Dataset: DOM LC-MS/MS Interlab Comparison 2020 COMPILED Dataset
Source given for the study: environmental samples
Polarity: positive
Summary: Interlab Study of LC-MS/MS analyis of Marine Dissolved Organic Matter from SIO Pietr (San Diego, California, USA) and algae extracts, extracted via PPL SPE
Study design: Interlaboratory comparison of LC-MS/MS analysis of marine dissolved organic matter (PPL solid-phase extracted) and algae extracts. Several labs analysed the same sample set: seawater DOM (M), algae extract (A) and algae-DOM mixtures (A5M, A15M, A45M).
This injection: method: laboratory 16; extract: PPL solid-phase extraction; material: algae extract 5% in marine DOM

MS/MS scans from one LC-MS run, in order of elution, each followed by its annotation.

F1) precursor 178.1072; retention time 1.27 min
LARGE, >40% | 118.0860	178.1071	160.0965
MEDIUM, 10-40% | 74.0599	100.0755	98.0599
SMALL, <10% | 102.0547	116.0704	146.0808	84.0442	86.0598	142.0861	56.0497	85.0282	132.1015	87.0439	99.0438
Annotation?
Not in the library, but it fragments like a known compound (CC(NC(CCCC(=O)O)C(=O)O)C(O)O) offset by -58.0055 = -C2H2O2. Ion C7H16NO4+, neutral C7H15NO4. Treat the relationship as a lead only.
Peaks: 56.0497: C3H6N+; 74.0599: C3H8NO+; 86.0598: C4H8NO+ loss of C3H8O3; 87.0439: C4H7O2+ loss of C3H9NO2; 98.0599: C5H8NO+ loss of C2H8O3; 100.0755: C5H10NO+ loss of C2H6O3; 102.0547: C4H8NO2+ loss of C3H8O2; 116.0704: C5H10NO2+ loss of C2H6O2; 118.0860: C5H12NO2+ loss of C2H4O2; 146.0808: C6H12NO3+ loss of CH4O; 160.0965: C7H14NO3+ loss of H2O; 178.1071: precursor

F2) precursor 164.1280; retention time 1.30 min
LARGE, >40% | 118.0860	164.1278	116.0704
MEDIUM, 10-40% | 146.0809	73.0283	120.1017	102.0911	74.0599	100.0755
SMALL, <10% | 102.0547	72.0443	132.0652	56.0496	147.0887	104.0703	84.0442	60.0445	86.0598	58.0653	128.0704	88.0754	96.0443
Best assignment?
Composition C7H18NO3+; not identified further. (p = 1.00).
Peaks: 56.0496: C3H6N+; 58.0653: C3H8N+; 60.0445: C2H6NO+; 72.0443: C3H6NO+ loss of C4H12O2; 73.0283: C3H5O2+ loss of C4H13NO; 74.0599: C3H8NO+ loss of C4H10O2; 84.0442: C4H6NO+ loss of C3H12O2; 86.0598: C4H8NO+ loss of C3H10O2; 88.0754: C4H10NO+ loss of C3H8O2; 100.0755: C5H10NO+ loss of C2H8O2; 102.0547: C4H8NO2+ loss of C3H10O; 102.0911: C5H12NO+ loss of C2H6O2; 104.0703: C4H10NO2+ loss of C3H8O; 116.0704: C5H10NO2+ loss of C2H8O; 118.0860: C5H12NO2+ loss of C2H6O; 120.1017: C5H14NO2+ loss of C2H4O; 164.1278: precursor
Possible structures for C7H18NO3 [M]+ (probability): tris(2-hydroxyethyl)-methylazanium, C[N+](CCO)(CCO)CCO 52%; something else 48%

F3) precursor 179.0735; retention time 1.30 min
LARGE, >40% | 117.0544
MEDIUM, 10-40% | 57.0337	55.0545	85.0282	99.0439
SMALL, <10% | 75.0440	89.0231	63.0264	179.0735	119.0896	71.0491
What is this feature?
C7H14O3S, [M+H]+, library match (level 2). SMILES C[S+](C)CCC(O)CC(=O)[O-]. Belongs to Organic acids and derivatives > Hydroxy acids and derivatives.
Peaks: 55.0545: C4H7+; 57.0337: C3H5O+; 63.0264: C2H7S+; 71.0491: C4H7O+; 75.0440: C3H7O2+; 89.0231: C3H5O3+ loss of C4H10S; 99.0439: C5H7O2+ loss of C2H8OS; 117.0544: C5H9O3+ loss of C2H6S; 179.0735: precursor

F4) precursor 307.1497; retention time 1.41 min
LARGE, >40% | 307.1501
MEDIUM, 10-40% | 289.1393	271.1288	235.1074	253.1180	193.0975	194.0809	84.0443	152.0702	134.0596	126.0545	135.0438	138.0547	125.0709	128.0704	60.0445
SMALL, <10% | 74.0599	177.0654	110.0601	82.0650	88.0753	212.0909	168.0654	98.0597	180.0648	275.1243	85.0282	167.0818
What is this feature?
Likely formula C12H22N2O7 ([M+H]+, ion C12H23N2O7+). (p = 0.94).
Peaks: 60.0445: C2H6NO+; 74.0599: C3H8NO+; 82.0650: C5H8N+; 84.0443: C4H6NO+; 85.0282: C4H5O2+; 88.0753: C4H10NO+; 98.0597: C5H8NO+; 110.0601: C6H8NO+; 125.0709: C6H9N2O+; 126.0545: C6H8NO2+; 128.0704: C6H10NO2+; 134.0596: C8H8NO+; 135.0438: C8H7O2+; 138.0547: C7H8NO2+; 152.0702: C8H10NO2+; 167.0818: C8H11N2O2+; 168.0654: C8H10NO3+; 177.0654: C9H9N2O2+; 180.0648: C9H10NO3+; 193.0975: C10H13N2O2+; 194.0809: C10H12NO3+; 212.0909: C10H14NO4+ loss of C2H9NO3; 235.1074: C12H15N2O3+ loss of H8O4; 253.1180: C12H17N2O4+ loss of 3 H2O; 271.1288: C12H19N2O5+ loss of 2 H2O; 289.1393: C12H21N2O6+ loss of H2O; 307.1501: precursor

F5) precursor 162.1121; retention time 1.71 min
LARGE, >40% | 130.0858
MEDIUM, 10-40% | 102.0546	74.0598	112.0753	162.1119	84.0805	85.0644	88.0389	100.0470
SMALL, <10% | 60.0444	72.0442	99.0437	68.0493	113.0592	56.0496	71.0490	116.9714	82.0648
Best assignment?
Composition C7H16NO3+; not identified further. (p = 1.00).
Peaks: 56.0496: C3H6N+; 60.0444: C2H6NO+; 68.0493: C4H6N+ loss of C3H10O3; 71.0490: C4H7O+ loss of C3H9NO2; 72.0442: C3H6NO+ loss of C4H10O2; 74.0598: C3H8NO+ loss of C4H8O2; 82.0648: C5H8N+ loss of C2H8O3; 84.0805: C5H10N+ loss of C2H6O3; 85.0644: C5H9O+ loss of C2H7NO2; 88.0389: C3H6NO2+ loss of C4H10O; 99.0437: C5H7O2+ loss of C2H9NO; 102.0546: C4H8NO2+ loss of C3H8O; 112.0753: C6H10NO+ loss of CH6O2; 113.0592: C6H9O2+ loss of CH7NO; 130.0858: C6H12NO2+ loss of CH4O; 162.1119: precursor

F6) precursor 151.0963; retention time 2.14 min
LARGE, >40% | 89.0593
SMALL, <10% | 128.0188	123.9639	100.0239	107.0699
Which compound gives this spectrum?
Likely formula C6H14O4 ([M+H]+, ion C6H15O4+). Class: Organooxygen compounds. (p = 0.98).
Peaks: 89.0593: C4H9O2+ loss of C2H6O2; 107.0699: C4H11O3+ loss of C2H4O
Possible structures for C6H14O4 [M+H]+ (probability): Triethylene glycol, OCCOCCOCCO 53%; something else 47%

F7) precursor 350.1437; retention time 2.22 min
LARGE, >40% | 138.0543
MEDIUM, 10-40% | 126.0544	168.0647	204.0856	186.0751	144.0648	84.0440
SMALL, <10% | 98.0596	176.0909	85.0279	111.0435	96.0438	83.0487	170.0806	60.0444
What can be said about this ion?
Composition C14H24NO9+; not identified further. (p = 1.00).
Peaks: 60.0444: C2H6NO+; 83.0487: C5H7O+; 84.0440: C4H6NO+; 85.0279: C4H5O2+; 96.0438: C5H6NO+; 98.0596: C5H8NO+; 111.0435: C6H7O2+; 126.0544: C6H8NO2+; 138.0543: C7H8NO2+; 144.0648: C6H10NO3+; 168.0647: C8H10NO3+; 170.0806: C8H12NO3+; 176.0909: C7H14NO4+; 186.0751: C8H12NO4+; 204.0856: C8H14NO5+

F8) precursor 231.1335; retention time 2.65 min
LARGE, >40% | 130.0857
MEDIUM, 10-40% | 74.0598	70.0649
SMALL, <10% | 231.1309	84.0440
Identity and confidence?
Level 3: related to the [M+H]+ ion of H-thr-pro-oh, CC(O)C(N)C(=O)N1CCCC1C(=O)O, with +CH2 (+14.0157 Da). Formula C10H18N2O4, [M+H]+. Probably one more CH2 (methylated form or homolog); the site is not known. The formula is firmer than the structure.
Peaks: 70.0649: C4H8N+; 74.0598: C3H8NO+; 84.0440: C4H6NO+; 130.0857: C6H12NO2+; 231.1309: precursor

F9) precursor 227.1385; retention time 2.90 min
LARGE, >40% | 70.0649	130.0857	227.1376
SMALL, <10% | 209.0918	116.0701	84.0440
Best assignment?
Likely formula C11H18N2O3 ([M+H]+, ion C11H19N2O3+). Class: Carboxylic acids and derivatives. (p = 0.97).
Peaks: 70.0649: C4H8N+; 84.0440: C4H6NO+; 116.0701: C5H10NO2+; 130.0857: C6H12NO2+ loss of C5H7NO; 227.1376: precursor

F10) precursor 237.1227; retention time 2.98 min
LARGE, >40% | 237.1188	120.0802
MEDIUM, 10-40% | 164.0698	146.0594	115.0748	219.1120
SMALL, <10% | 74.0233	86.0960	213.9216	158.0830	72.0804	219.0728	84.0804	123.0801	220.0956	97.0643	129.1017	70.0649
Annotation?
No annotation.

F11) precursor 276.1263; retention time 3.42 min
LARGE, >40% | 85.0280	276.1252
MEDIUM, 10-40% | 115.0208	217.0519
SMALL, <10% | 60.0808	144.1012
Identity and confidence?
Ion formula probably C12H22NO4S+. (p = 0.88).
Peaks: 60.0808: C3H10N+; 85.0280: C4H5O2+; 115.0208: C5H7OS+; 144.1012: C7H14NO2+; 217.0519: C9H13O4S+ loss of C3H9N; 276.1252: precursor

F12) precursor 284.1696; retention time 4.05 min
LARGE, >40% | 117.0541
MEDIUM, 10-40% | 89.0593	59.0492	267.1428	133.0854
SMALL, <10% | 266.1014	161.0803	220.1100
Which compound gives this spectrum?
Likely formula C11H22O7 ([M+NH4]+, ion C11H26NO7+). Class: Carboxylic acids and derivatives. (p = 0.98).
Peaks: 59.0492: C3H7O+; 89.0593: C4H9O2+; 117.0541: C5H9O3+; 133.0854: C6H13O3+; 267.1428: C11H23O7+ loss of NH3
Possible structures for C11H22O7 [M+NH4]+ (probability): COC(=O)COCCOCCOCCOCCO 19%; something else 81%

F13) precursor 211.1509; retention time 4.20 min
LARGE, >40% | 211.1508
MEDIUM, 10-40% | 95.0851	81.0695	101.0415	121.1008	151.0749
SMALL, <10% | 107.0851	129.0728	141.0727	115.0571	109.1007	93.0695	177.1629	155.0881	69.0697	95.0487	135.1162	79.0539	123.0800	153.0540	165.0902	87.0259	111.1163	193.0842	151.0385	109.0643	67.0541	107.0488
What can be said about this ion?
Composition C13H23S+; not identified further. (p = 0.99).
Peaks: 67.0541: C5H7+; 69.0697: C5H9+; 79.0539: C6H7+; 81.0695: C6H9+; 87.0259: C4H7S+; 93.0695: C7H9+; 95.0851: C7H11+; 101.0415: C5H9S+; 107.0851: C8H11+; 109.1007: C8H13+; 111.1163: C8H15+; 115.0571: C6H11S+ loss of C7H12; 121.1008: C9H13+ loss of C4H10S; 129.0728: C7H13S+ loss of C6H10; 135.1162: C10H15+ loss of C3H8S; 141.0727: C8H13S+ loss of C5H10; 155.0881: C9H15S+ loss of C4H8; 177.1629: C13H21+ loss of H2S; 211.1508: precursor

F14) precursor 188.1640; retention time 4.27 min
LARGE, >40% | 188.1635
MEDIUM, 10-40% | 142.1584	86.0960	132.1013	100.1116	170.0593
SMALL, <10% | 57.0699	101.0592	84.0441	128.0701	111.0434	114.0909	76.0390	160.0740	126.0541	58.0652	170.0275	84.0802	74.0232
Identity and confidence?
Likely formula C10H21NO2 ([M+H]+, ion C10H22NO2+). Class: Carboxylic acids and derivatives. (p = 0.99).
Peaks: 57.0699: C4H9+; 58.0652: C3H8N+; 74.0232: C2H4NO2+; 76.0390: C2H6NO2+; 84.0441: C4H6NO+; 84.0802: C5H10N+; 86.0960: C5H12N+; 100.1116: C6H14N+ loss of C4H8O2; 101.0592: C5H9O2+ loss of C5H13N; 114.0909: C6H12NO+ loss of C4H10O; 132.1013: C6H14NO2+ loss of C4H8; 142.1584: C9H20N+ loss of CH2O2; 188.1635: precursor
Possible structures for C10H21NO2 [M+H]+ (probability): 2-(dibutylamino)acetic acid, CCCCN(CCCC)CC(=O)O 32%; something else 68%

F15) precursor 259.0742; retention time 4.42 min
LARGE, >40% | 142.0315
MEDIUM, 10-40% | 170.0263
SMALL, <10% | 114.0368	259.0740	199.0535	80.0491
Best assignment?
Likely formula C10H14N2O4S ([M+H]+, ion C10H15N2O4S+). Class: Carboxylic acids and derivatives. (p = 0.97).
Peaks: 80.0491: C5H6N+; 114.0368: C5H8NS+; 142.0315: C6H8NOS+; 170.0263: C7H8NO2S+ loss of C3H7NO2; 199.0535: C8H11N2O2S+ loss of C2H4O2; 259.0740: precursor

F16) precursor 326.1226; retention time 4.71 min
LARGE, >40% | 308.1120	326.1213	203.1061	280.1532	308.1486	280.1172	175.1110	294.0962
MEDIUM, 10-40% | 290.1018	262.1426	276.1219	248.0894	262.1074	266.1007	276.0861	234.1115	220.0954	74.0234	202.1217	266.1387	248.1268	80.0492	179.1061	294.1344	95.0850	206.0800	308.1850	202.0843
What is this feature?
Composition C15H20NO7+; not identified further. (p = 0.99).
Peaks: 74.0234: C2H4NO2+; 80.0492: C5H6N+; 95.0850: C7H11+; 175.1110: C12H15O+; 179.1061: C11H15O2+; 202.1217: C13H16NO+; 203.1061: C13H15O2+; 206.0800: C11H12NO3+; 220.0954: C12H14NO3+; 234.1115: C13H16NO3+ loss of C2H4O4; 248.1268: C14H18NO3+ loss of CH2O4; 262.1074: C14H16NO4+ loss of CH2O2 + H2O; 276.0861: C14H14NO5+ loss of CH6O2; 280.1172: C14H18NO5+ loss of CH2O2; 290.1018: C15H16NO5+ loss of 2 H2O; 294.0962: C14H16NO6+ loss of CH4O; 308.1120: C15H18NO6+ loss of H2O; 326.1213: precursor

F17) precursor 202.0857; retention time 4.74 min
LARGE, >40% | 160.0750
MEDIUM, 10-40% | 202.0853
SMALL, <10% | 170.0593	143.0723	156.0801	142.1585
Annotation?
Composition C12H12NO2+; not identified further. Class: Indoles and derivatives. (p = 1.00).
Peaks: 156.0801: C11H10N+ loss of CH2O2; 160.0750: C10H10NO+ loss of C2H2O; 170.0593: C11H8NO+ loss of CH4O; 202.0853: precursor

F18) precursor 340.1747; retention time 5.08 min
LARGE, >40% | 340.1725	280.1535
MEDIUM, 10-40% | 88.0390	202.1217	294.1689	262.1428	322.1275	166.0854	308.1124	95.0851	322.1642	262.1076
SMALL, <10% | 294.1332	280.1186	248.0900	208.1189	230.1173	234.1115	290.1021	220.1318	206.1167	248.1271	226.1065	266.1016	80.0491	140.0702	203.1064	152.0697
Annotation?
No confident match or formula.

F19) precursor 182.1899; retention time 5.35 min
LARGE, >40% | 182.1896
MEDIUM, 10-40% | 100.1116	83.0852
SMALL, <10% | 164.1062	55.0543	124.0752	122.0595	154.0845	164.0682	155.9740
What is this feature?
Composition C12H24N+; not identified further. (p = 1.00).
Peaks: 55.0543: C4H7+; 83.0852: C6H11+ loss of C6H13N; 100.1116: C6H14N+ loss of C6H10; 182.1896: precursor

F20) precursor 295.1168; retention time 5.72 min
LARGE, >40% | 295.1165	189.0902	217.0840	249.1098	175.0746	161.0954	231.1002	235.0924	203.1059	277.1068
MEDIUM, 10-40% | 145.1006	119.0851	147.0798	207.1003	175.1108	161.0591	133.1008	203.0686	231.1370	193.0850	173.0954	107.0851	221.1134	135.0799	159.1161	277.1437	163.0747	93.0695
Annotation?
Composition C15H19O6+; not identified further. (p = 1.00).
Peaks: 93.0695: C7H9+; 107.0851: C8H11+; 119.0851: C9H11+; 133.1008: C10H13+; 135.0799: C9H11O+; 145.1006: C11H13+; 147.0798: C10H11O+; 159.1161: C12H15+; 161.0591: C10H9O2+; 161.0954: C11H13O+; 163.0747: C10H11O2+; 173.0954: C12H13O+; 175.0746: C11H11O2+; 175.1108: C12H15O+; 189.0902: C12H13O2+; 193.0850: C11H13O3+; 203.1059: C13H15O2+ loss of C2H4O4; 207.1003: C12H15O3+ loss of C3H4O3; 231.1002: C14H15O3+ loss of CH2O2 + H2O; 277.1068: C15H17O5+ loss of H2O; 295.1165: precursor

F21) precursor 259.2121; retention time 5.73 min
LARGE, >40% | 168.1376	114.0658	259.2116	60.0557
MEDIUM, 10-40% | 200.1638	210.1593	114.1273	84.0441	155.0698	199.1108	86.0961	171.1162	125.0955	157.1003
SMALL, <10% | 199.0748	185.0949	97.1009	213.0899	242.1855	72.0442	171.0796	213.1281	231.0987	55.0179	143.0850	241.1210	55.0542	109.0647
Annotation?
Likely formula C12H26N4O2 ([M+H]+, ion C12H27N4O2+). Class: Carboxylic acids and derivatives. (p = 0.77).
Peaks: 55.0179: C3H3O+; 55.0542: C4H7+; 72.0442: C3H6NO+; 84.0441: C4H6NO+; 86.0961: C5H12N+; 97.1009: C7H13+; 109.0647: C7H9O+; 114.0658: C4H8N3O+; 114.1273: C7H16N+; 125.0955: C8H13O+; 168.1376: C10H18NO+ loss of C2H9N3O; 200.1638: C11H22NO2+ loss of CH5N3; 210.1593: C11H20N3O+ loss of CH7NO; 242.1855: C12H24N3O2+ loss of NH3; 259.2116: precursor

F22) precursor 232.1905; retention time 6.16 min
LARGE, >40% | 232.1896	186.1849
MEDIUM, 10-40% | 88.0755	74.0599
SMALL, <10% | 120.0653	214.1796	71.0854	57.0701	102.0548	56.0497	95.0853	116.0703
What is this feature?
Level 3: related to the [M+H]+ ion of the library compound, CCCCCCCCNC(CO)C(=O)O, with +CH2 (+14.0157 Da). Formula C12H25NO3, [M+H]+. The formula is firmer than the structure.
Peaks: 56.0497: C3H6N+; 57.0701: C4H9+; 71.0854: C5H11+; 74.0599: C3H8NO+; 88.0755: C4H10NO+; 102.0548: C4H8NO2+; 116.0703: C5H10NO2+; 120.0653: C4H10NO3+; 186.1849: C11H24NO+ loss of CH2O2; 214.1796: C12H24NO2+ loss of H2O; 232.1896: precursor
